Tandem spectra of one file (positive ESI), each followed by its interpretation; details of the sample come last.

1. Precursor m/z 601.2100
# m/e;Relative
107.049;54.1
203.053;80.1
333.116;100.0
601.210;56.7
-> Ion C25H38NaO15+, likely [M+Na]+ of C25H38O15; structure open. Likely class: Organooxygen compounds. It comes off at 110 s.
Possible structures for C25H38O15 [M+Na]+ (probability): CCC(C)(OC1OC(CO)C(O)C(O)C1O)C(O)C(=O)OCc1ccc(OC2OC(CO)C(O)C(O)C2O)cc1 (in silico) 0.11 | CCC(C)(O)C(OC1OC(CO)C(O)C(O)C1O)C(=O)OCc1ccc(OC2OC(CO)C(O)C(O)C2O)cc1 (in silico) 0.03 | something else 0.86
Fragment ions: m/z 107.049 C7H7O+ | m/z 203.053 C6H12NaO6+ | m/z 333.116 C12H22NaO9+ | m/z 601.210 C25H38NaO15+ (precursor)

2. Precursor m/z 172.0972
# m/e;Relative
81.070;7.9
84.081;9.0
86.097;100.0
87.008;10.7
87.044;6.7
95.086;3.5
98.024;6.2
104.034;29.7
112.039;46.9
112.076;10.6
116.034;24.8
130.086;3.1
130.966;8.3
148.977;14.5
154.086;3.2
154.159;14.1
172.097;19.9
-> Ion formula C8H14NO3+; adduct and structure open. Possibly formed in the source. It comes off at 115 s.
Fragment ions: m/z 81.070 C6H9+ | m/z 84.081 C5H10N+ | m/z 86.097 C5H12N+ | m/z 87.008 C3H3O3+ | m/z 87.044 C4H7O2+ | m/z 98.024 C4H4NO2+ | m/z 104.034 C3H6NO3+ | m/z 112.039 C5H6NO2+ | m/z 112.076 C6H10NO+ | m/z 116.034 C4H6NO3+ | m/z 172.097 C8H14NO3+ (precursor)

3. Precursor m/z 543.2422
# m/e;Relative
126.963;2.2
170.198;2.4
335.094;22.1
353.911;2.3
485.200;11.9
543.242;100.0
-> Ion formula C24H40NaO12+; adduct and structure open. It comes off at 113 s.
Fragment ions: m/z 126.963 C2NaO5+ | m/z 335.094 C11H20NaO10+ | m/z 543.242 C24H40NaO12+ (precursor)

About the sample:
Species: Cucumis melo
Instrument: Q Exactive
Study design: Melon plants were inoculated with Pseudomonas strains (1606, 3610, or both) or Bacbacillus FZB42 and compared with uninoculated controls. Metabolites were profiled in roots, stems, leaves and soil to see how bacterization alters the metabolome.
This injection: treatment: Bacillus FZB42; material: root
Dataset: bacterized plants
Accession: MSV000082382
